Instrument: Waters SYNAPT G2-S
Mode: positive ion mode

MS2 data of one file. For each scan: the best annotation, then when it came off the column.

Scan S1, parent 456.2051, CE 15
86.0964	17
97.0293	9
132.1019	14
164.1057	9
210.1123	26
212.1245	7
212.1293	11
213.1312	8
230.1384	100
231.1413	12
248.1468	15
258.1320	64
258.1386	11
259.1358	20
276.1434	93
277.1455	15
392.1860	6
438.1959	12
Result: Ion C18H34NO12+, likely [M+H]+ of C18H33NO12; structure open. Observed at 1.4 min.
Annotated peaks: m/z 86.0964 C5H12N+ | m/z 97.0293 C5H5O2+ | m/z 132.1019 C6H14NO2+ | m/z 210.1123 C11H16NO3+ | m/z 230.1384 C11H20NO4+ | m/z 258.1320 C12H20NO5+ | m/z 276.1434 C12H22NO6+ | m/z 438.1959 C18H32NO11+
Ranked candidates for C18H33NO12 [M+H]+: CC(C)CC(NCC1(O)OCC(O)C(OC2OC(CO)C(O)C(O)C2O)C1O)C(=O)O 23% | CC(C)CC(NCC1(O)OC(CO)C(OC2OC(CO)C(O)C(O)C2O)C1O)C(=O)O 13% | not listed 64%

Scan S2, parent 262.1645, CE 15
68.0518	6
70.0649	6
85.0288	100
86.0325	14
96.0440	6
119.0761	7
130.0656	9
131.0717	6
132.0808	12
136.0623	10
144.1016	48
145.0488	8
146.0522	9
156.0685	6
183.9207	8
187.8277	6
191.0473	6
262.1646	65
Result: Lipid: CAR 5:0;O (C12H23NO5, [M+H]+). Observed at 1.5 min.
Annotated peaks: m/z 70.0649 C4H8N+ | m/z 85.0288 C4H5O2+ | m/z 96.0440 C5H6NO+ | m/z 130.0656 C9H8N+ | m/z 132.0808 C9H10N+ | m/z 144.1016 C7H14NO2+ | m/z 145.0488 C6H9O4+ | m/z 262.1646 C12H24NO5+ precursor

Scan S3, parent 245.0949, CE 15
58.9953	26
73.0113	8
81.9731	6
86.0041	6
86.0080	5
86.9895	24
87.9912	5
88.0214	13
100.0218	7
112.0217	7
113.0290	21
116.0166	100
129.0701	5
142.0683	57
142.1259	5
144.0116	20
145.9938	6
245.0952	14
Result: Ion formula probably C10H17N2O3S+. Observed at 4.4 min.
Annotated peaks: m/z 58.9953 C2H3S+ | m/z 73.0113 C3H5S+ | m/z 86.9895 C3H3OS+ | m/z 88.0214 C3H6NS+ | m/z 100.0218 C4H6NS+ | m/z 112.0217 C5H6NS+ | m/z 116.0166 C4H6NOS+ | m/z 129.0701 C10H9+ | m/z 142.0683 C7H12NS+ | m/z 144.0116 C5H6NO2S+ | m/z 245.0952 C10H17N2O3S+ precursor

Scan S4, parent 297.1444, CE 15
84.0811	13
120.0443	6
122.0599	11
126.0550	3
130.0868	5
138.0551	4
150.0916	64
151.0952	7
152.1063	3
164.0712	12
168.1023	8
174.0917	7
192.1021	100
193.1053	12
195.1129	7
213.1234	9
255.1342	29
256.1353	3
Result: Ion C14H21N2O5+, likely [M+H]+ of C14H20N2O5; structure open. Likely class: Carboxylic acids and derivatives. Observed at 3.6 min.
Annotated peaks: m/z 84.0811 C5H10N+ | m/z 120.0443 C7H6NO+ | m/z 122.0599 C7H8NO+ | m/z 130.0868 C6H12NO2+ | m/z 150.0916 C9H12NO+ | m/z 164.0712 C9H10NO2+ | m/z 168.1023 C9H14NO2+ | m/z 174.0917 C11H12NO+ | m/z 192.1021 C11H14NO2+ | m/z 195.1129 C10H15N2O2+ | m/z 213.1234 C10H17N2O3+ | m/z 255.1342 C12H19N2O4+

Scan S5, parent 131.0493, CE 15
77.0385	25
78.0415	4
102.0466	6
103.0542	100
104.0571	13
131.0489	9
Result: The ion is C9H7O+. Observed at 3.4 min.
Annotated peaks: m/z 77.0385 C6H5+ | m/z 103.0542 C8H7+ | m/z 131.0489 C9H7O+ precursor

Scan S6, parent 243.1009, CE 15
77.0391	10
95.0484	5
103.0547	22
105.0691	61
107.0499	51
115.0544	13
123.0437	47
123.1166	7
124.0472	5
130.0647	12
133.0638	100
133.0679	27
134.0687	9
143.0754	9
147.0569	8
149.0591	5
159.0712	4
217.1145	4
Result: [M+H]+ of C15H14O3. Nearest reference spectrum Equol, Oc1ccc(C2COc3cc(O)ccc3C2)cc1; the fit is partial, so an isomer is as likely. Observed at 3.3 min.
Annotated peaks: m/z 95.0484 C6H7O+ | m/z 103.0547 C8H7+ | m/z 105.0691 C8H9+ | m/z 107.0499 C7H7O+ | m/z 123.0437 C7H7O2+ | m/z 133.0638 C9H9O+ | m/z 149.0591 C9H9O2+

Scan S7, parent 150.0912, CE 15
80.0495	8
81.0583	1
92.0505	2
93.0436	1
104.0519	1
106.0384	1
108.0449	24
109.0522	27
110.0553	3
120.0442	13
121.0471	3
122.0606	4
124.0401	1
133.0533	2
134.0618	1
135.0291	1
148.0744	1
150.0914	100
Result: The ion is C9H12NO+. Observed at 1.5 min.
Annotated peaks: m/z 80.0495 C5H6N+ | m/z 108.0449 C6H6NO+ | m/z 109.0522 C6H7NO+• | m/z 120.0442 C7H6NO+ | m/z 122.0606 C7H8NO+ | m/z 150.0914 C9H12NO+ precursor

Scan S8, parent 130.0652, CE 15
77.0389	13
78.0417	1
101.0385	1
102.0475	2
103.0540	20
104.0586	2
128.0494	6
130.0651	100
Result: The ion is C9H8N+. Observed at 2.6 min.
Annotated peaks: m/z 77.0389 C6H5+ | m/z 101.0385 C8H5+ | m/z 103.0540 C8H7+ | m/z 130.0651 C9H8N+ precursor

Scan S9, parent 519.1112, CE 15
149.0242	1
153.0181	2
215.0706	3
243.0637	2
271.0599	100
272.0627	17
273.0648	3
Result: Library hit: Malonylgenistin; C24H22O13; [M+H]+; O=C(O)CC(=O)OCC1OC(Oc2cc(O)c3c(=O)c(-c4ccc(O)cc4)coc3c2)C(O)C(O)C1O. Stereochemistry is not determined. Belongs to Phenylpropanoids and polyketides > Isoflavonoids. Observed at 3.5 min.
Annotated peaks: m/z 149.0242 C8H5O3+ | m/z 153.0181 C7H5O4+ | m/z 215.0706 C13H11O3+ | m/z 243.0637 C14H11O4+ | m/z 271.0599 C15H11O5+

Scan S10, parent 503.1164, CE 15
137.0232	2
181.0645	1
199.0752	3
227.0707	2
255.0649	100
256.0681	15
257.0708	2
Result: C24H22O12, seen as [M+H]+. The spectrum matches Malonyldaidzin, O=C(O)CC(=O)OCC1OC(Oc2ccc3c(=O)c(-c4ccc(O)cc4)coc3c2)C(O)C(O)C1O (MSI level 2). Isomers are not excluded. Observed at 2.7 min.
Annotated peaks: m/z 137.0232 C7H5O3+ | m/z 199.0752 C13H11O2+ | m/z 255.0649 C15H11O4+

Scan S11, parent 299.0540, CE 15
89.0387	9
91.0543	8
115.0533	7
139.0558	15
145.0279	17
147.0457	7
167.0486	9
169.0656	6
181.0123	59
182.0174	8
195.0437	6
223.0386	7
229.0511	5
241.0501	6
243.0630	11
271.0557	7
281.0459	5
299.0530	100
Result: Ion C16H11O6+, likely [M+H]+ of C16H10O6; structure open. Observed at 4.4 min.
Annotated peaks: m/z 89.0387 C7H5+ | m/z 115.0533 C9H7+ | m/z 145.0279 C9H5O2+ | m/z 167.0486 C12H7O+ | m/z 169.0656 C12H9O+ | m/z 181.0123 C8H5O5+ | m/z 195.0437 C13H7O2+ | m/z 241.0501 C14H9O4+ | m/z 281.0459 C16H9O5+ | m/z 299.0530 C16H11O6+ precursor
Ranked candidates for C16H10O6 [M+H]+: Irisone B, O=c1c(-c2ccccc2O)coc2cc3c(c(O)c12)OCO3 5% | 8,9-dihydroxy-7-phenyl-[1,3]dioxolo[4,5-g]chromen-6-one, O=c1oc2cc3c(c(O)c2c(O)c1-c1ccccc1)OCO3 5% | not listed 90%

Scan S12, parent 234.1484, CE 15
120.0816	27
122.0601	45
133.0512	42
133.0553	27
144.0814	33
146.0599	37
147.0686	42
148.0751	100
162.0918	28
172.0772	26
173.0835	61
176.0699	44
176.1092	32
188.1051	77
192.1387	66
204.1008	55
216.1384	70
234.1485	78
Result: The ion is C14H20NO2+. Observed at 3.4 min.
Annotated peaks: m/z 120.0816 C8H10N+ | m/z 122.0601 C7H8NO+ | m/z 133.0512 C8H7NO+• | m/z 144.0814 C10H10N+ | m/z 146.0599 C9H8NO+ | m/z 147.0686 C9H9NO+• | m/z 148.0751 C9H10NO+ | m/z 162.0918 C10H12NO+ | m/z 173.0835 C11H11NO+• | m/z 176.0699 C10H10NO2+ | m/z 192.1387 C12H18NO+ | m/z 204.1008 C12H14NO2+ | m/z 216.1384 C14H18NO+ | m/z 234.1485 C14H20NO2+ precursor

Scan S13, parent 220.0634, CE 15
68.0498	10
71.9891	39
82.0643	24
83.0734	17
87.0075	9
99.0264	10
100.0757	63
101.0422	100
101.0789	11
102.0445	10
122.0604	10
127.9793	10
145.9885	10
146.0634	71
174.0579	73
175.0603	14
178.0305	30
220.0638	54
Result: Ion C8H14NO4S+, likely [M+H]+ of C8H13NO4S; structure open. Observed at 3.2 min.
Annotated peaks: m/z 68.0498 C4H6N+ | m/z 82.0643 C5H8N+ | m/z 87.0075 C3H3O3+ | m/z 99.0264 C5H7S+ | m/z 100.0757 C5H10NO+ | m/z 101.0422 C5H9S+ | m/z 122.0604 C7H8NO+ | m/z 146.0634 C6H12NOS+ | m/z 174.0579 C7H12NO2S+ | m/z 220.0638 C8H14NO4S+ precursor

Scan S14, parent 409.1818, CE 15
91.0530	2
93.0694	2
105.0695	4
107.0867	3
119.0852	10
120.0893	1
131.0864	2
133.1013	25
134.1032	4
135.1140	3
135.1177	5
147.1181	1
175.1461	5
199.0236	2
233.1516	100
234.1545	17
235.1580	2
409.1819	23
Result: Ion C19H30NaO8+, likely [M+Na]+ of C19H30O8; structure open. Observed at 4.0 min.
Annotated peaks: m/z 105.0695 C8H9+ | m/z 119.0852 C9H11+ | m/z 133.1013 C10H13+ | m/z 135.1177 C10H15+ | m/z 233.1516 C13H22NaO2+ | m/z 409.1819 C19H30NaO8+ precursor

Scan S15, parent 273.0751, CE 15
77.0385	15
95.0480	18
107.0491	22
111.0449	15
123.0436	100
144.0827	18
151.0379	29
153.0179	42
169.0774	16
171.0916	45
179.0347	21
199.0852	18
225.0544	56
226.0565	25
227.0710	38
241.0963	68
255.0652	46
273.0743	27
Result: The ion is C15H13O5+. Observed at 2.8 min.
Annotated peaks: m/z 77.0385 C6H5+ | m/z 95.0480 C6H7O+ | m/z 107.0491 C7H7O+ | m/z 111.0449 C6H7O2+ | m/z 123.0436 C7H7O2+ | m/z 151.0379 C8H7O3+ | m/z 153.0179 C7H5O4+ | m/z 179.0347 C9H7O4+ | m/z 225.0544 C14H9O3+ | m/z 227.0710 C14H11O3+ | m/z 255.0652 C15H11O4+ | m/z 273.0743 C15H13O5+ precursor
Ranked candidates for C15H12O5 [M+H]+: BIDD:ER0071, O=C1c2c(O)cc(O)cc2OCC1c1ccc(O)cc1 25% | 6-Hydroxydihydrodaidzein, O=C1c2cc(O)c(O)cc2OCC1c1ccc(O)cc1 15% | 6,7-dihydroxy-3-(3-hydroxyphenyl)-2,3-dihydrochromen-4-one, O=C1c2cc(O)c(O)cc2OCC1c1cccc(O)c1 7% | not listed 53%

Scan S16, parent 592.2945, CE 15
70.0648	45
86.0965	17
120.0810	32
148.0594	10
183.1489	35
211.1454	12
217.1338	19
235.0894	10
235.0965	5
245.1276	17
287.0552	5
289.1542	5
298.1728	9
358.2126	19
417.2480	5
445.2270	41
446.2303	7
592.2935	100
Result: Ion C28H42N5O9+, likely [M+H]+ of C28H41N5O9; structure open. Likely class: Polypeptides. Observed at 2.6 min.
Annotated peaks: m/z 70.0648 C4H8N+ | m/z 86.0965 C5H12N+ | m/z 120.0810 C8H10N+ | m/z 148.0594 C5H10NO4+ | m/z 183.1489 C10H19N2O+ | m/z 217.1338 C13H17N2O+ | m/z 245.1276 C14H17N2O2+ | m/z 289.1542 C16H21N2O3+ | m/z 298.1728 C9H24N5O6+ | m/z 358.2126 C20H28N3O3+ | m/z 445.2270 C19H33N4O8+ | m/z 592.2935 C28H42N5O9+ precursor

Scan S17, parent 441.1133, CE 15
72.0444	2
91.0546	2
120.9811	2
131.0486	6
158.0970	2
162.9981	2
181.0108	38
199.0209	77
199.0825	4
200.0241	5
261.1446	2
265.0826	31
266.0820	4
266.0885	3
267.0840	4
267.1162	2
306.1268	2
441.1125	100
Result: Ion C21H22NaO9+, likely [M+Na]+ of C21H22O9; structure open. Observed at 3.2 min.
Annotated peaks: m/z 131.0486 C9H7O+ | m/z 181.0108 C6H6NaO5+ | m/z 199.0209 C6H8NaO6+ | m/z 265.0826 C15H14NaO3+ | m/z 267.0840 C11H16NaO6+ | m/z 441.1125 C21H22NaO9+ precursor
Ranked candidates for C21H22O9 [M+Na]+: Equol 4'-O-glucuronide, O=C(O)C1OC(Oc2ccc(C3COc4cc(O)ccc4C3)cc2)C(O)C(O)C1O 12% | Equol 7-O-glucuronide, O=C(O)C1OC(Oc2ccc3c(c2)OCC(c2ccc(O)cc2)C3)C(O)C(O)C1O 10% | not listed 78%

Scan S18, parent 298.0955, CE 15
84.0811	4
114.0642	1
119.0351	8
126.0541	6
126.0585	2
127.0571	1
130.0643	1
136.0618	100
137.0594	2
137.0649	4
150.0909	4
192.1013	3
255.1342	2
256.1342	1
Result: 5'-methylthioadenosine, CSCC1OC(n2cnc3c(N)ncnc32)C(O)C1O; C11H15N5O3S, [M+H]+. No standard was run. Likely class: 5'-deoxyribonucleosides. Observed at 2.0 min.
Annotated peaks: m/z 119.0351 C5H3N4+ | m/z 126.0541 C6H8NO2+ | m/z 136.0618 C5H6N5+ protonated adenine
Ranked candidates for C11H15N5O3S [M+H]+: 5'-methylthioadenosine, CSCC1OC(n2cnc3c(N)ncnc32)C(O)C1O 91% | not listed 9%

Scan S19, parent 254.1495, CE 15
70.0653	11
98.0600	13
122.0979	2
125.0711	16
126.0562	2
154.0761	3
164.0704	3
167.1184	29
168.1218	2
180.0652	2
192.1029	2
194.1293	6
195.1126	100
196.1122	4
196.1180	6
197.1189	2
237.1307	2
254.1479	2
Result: Ion C12H20N3O3+, likely [M+H]+ of C12H19N3O3; structure open. Likely class: Carboxylic acids and derivatives. Observed at 1.5 min.
Annotated peaks: m/z 70.0653 C4H8N+ | m/z 98.0600 C5H8NO+ | m/z 125.0711 C6H9N2O+ | m/z 167.1184 C9H15N2O+ | m/z 194.1293 C10H16N3O+ | m/z 195.1126 C10H15N2O2+ | m/z 254.1479 C12H20N3O3+ precursor
Ranked candidates for C12H19N3O3 [M+H]+: CC(=O)NCCCC1NC(=O)C2CCCN2C1=O (in silico) 22% | not listed 78%

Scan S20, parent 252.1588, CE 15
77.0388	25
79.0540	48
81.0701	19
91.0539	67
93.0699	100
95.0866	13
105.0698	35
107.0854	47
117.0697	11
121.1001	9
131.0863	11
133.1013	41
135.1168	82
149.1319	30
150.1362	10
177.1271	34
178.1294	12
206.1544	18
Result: The ion is C14H22NO3+. Likely class: Carboxylic acids and derivatives. Observed at 4.2 min.
Annotated peaks: m/z 77.0388 C6H5+ | m/z 79.0540 C6H7+ | m/z 81.0701 C6H9+ | m/z 91.0539 C7H7+ | m/z 93.0699 C7H9+ | m/z 105.0698 C8H9+ | m/z 107.0854 C8H11+ | m/z 117.0697 C9H9+ | m/z 121.1001 C9H13+ | m/z 131.0863 C10H11+ | m/z 133.1013 C10H13+ | m/z 135.1168 C10H15+ | m/z 149.1319 C11H17+ | m/z 177.1271 C12H17O+ | m/z 206.1544 C13H20NO+

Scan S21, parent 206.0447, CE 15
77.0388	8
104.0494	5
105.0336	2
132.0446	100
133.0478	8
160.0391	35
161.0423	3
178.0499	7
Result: [M+H]+ of xanthurenic acid (C10H7NO4); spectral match. O=C(O)c1cc(O)c2cccc(O)c2n1. Observed at 1.9 min.
Annotated peaks: m/z 104.0494 C7H6N+ | m/z 105.0336 C7H5O+ | m/z 132.0446 C8H6NO+ | m/z 160.0391 C9H6NO2+ | m/z 178.0499 C9H8NO3+

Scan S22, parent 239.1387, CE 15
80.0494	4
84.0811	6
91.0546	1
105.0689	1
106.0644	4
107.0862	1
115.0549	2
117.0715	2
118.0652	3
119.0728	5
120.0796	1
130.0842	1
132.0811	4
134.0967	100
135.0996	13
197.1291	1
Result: Ion C12H19N2O3+, likely [M+H]+ of C12H18N2O3; structure open. Likely class: Carboxylic acids and derivatives. Observed at 3.7 min.
Annotated peaks: m/z 84.0811 C5H10N+ | m/z 134.0967 C9H12N+
Ranked candidates for C12H18N2O3 [M+H]+: CC(=O)NC(CCCCn1cccc1)C(=O)O (in silico) 21% | not listed 79%

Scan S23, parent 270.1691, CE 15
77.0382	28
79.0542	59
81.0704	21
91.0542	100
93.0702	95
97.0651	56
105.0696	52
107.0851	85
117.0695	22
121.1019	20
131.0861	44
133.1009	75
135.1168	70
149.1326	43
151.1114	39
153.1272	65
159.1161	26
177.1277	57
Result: Ion C14H24NO4+, likely [M+H]+ of C14H23NO4; structure open. Observed at 4.2 min.
Annotated peaks: m/z 77.0382 C6H5+ | m/z 79.0542 C6H7+ | m/z 81.0704 C6H9+ | m/z 91.0542 C7H7+ | m/z 93.0702 C7H9+ | m/z 97.0651 C6H9O+ | m/z 105.0696 C8H9+ | m/z 107.0851 C8H11+ | m/z 117.0695 C9H9+ | m/z 121.1019 C9H13+ | m/z 131.0861 C10H11+ | m/z 133.1009 C10H13+ | m/z 135.1168 C10H15+ | m/z 149.1326 C11H17+ | m/z 151.1114 C10H15O+ | m/z 153.1272 C10H17O+ | m/z 159.1161 C12H15+ | m/z 177.1277 C12H17O+
Ranked candidates for C14H23NO4 [M+H]+: CCCCCC1C(=O)CCC1CC(=O)NCC(=O)O (in silico) 12% | not listed 88%

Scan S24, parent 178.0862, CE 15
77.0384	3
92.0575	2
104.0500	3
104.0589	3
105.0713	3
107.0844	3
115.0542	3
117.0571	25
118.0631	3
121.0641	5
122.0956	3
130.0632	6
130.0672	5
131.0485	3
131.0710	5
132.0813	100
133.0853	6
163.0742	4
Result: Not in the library, but it fragments like 3-Methyl-L-phenylalanine (Cc1cccc(CC(N)C(=O)O)c1) offset by -2.0157 = -H2. Ion C10H12NO2+, neutral C10H11NO2. The link is tentative. Observed at 2.9 min.
Annotated peaks: m/z 77.0384 C6H5+ | m/z 104.0500 C7H6N+ | m/z 107.0844 C8H11+ | m/z 115.0542 C9H7+ | m/z 117.0571 C8H7N+• | m/z 121.0641 C8H9O+ | m/z 132.0813 C9H10N+

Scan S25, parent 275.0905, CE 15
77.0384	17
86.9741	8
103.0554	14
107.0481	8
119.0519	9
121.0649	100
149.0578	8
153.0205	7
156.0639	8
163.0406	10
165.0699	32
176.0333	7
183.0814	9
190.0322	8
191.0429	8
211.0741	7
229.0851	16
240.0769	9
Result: The ion is C15H15O5+. Observed at 4.1 min.
Annotated peaks: m/z 77.0384 C6H5+ | m/z 107.0481 C7H7O+ | m/z 121.0649 C8H9O+ | m/z 165.0699 C13H9+ | m/z 183.0814 C13H11O+ | m/z 211.0741 C14H11O2+ | m/z 229.0851 C14H13O3+
Ranked candidates for C15H14O5 [M+H]+: 5'-Hydroxy-O-desmethylangolensin, CC(C(=O)c1cc(O)c(O)cc1O)c1ccc(O)cc1 6% | 3'-Hydroxy-O-desmethylangolensin, CC(C(=O)c1ccc(O)c(O)c1O)c1ccc(O)cc1 5% | 6'-Hydroxy-O-desmethylangolensin, CC(C(=O)c1c(O)cc(O)cc1O)c1ccc(O)cc1 3% | not listed 86%

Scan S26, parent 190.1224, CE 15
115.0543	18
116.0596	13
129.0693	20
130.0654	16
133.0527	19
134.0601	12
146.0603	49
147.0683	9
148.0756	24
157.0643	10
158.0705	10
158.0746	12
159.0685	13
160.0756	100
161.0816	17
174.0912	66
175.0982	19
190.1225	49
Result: The ion is C12H16NO+. Observed at 2.6 min.
Annotated peaks: m/z 115.0543 C9H7+ | m/z 129.0693 C10H9+ | m/z 130.0654 C9H8N+ | m/z 133.0527 C8H7NO+• | m/z 134.0601 C8H8NO+ | m/z 146.0603 C9H8NO+ | m/z 148.0756 C9H10NO+ | m/z 160.0756 C10H10NO+ | m/z 174.0912 C11H12NO+ | m/z 175.0982 C11H13NO+• | m/z 190.1225 C12H16NO+ precursor

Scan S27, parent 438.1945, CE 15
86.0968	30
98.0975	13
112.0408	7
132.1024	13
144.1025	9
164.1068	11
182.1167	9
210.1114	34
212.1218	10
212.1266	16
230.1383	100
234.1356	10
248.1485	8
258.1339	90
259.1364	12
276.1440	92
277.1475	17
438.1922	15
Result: The ion is C18H32NO11+. Observed at 1.4 min.
Annotated peaks: m/z 86.0968 C5H12N+ | m/z 132.1024 C6H14NO2+ | m/z 144.1025 C7H14NO2+ | m/z 164.1068 C10H14NO+ | m/z 182.1167 C10H16NO2+ | m/z 210.1114 C11H16NO3+ | m/z 212.1266 C11H18NO3+ | m/z 230.1383 C11H20NO4+ | m/z 248.1485 C11H22NO5+ | m/z 258.1339 C12H20NO5+ | m/z 276.1440 C12H22NO6+ | m/z 438.1922 C18H32NO11+ precursor
Ranked candidates for C18H33NO12 [M+H-H2O]+: CC(C)CC(NCC1(O)OC(CO)C(OC2OC(CO)C(O)C(O)C2O)C1O)C(=O)O 10% | CC(C)CC(NCC1(O)OCC(O)C(OC2OC(CO)C(O)C(O)C2O)C1O)C(=O)O 4% | not listed 86%

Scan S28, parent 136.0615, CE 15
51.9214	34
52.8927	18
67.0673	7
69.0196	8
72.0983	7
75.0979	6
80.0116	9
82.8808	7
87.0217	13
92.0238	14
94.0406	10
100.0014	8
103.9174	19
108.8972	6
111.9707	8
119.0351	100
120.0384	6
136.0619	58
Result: The ion is C5H6N5+. Likely class: Imidazopyrimidines. Observed at 2.0 min.
Annotated peaks: m/z 92.0238 C4H2N3+ | m/z 94.0406 C4H4N3+ | m/z 119.0351 C5H3N4+ | m/z 136.0619 C5H6N5+ precursor

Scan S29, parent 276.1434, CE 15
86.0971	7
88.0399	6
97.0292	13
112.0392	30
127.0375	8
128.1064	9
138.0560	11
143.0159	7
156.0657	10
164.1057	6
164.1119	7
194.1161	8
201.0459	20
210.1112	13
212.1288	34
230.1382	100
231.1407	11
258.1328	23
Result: The ion is C12H22NO6+. Observed at 1.4 min.
Annotated peaks: m/z 86.0971 C5H12N+ | m/z 88.0399 C3H6NO2+ | m/z 97.0292 C5H5O2+ | m/z 112.0392 C5H6NO2+ | m/z 128.1064 C7H14NO+ | m/z 156.0657 C7H10NO3+ | m/z 164.1057 C10H14NO+ | m/z 194.1161 C11H16NO2+ | m/z 210.1112 C11H16NO3+ | m/z 212.1288 C11H18NO3+ | m/z 230.1382 C11H20NO4+ | m/z 258.1328 C12H20NO5+
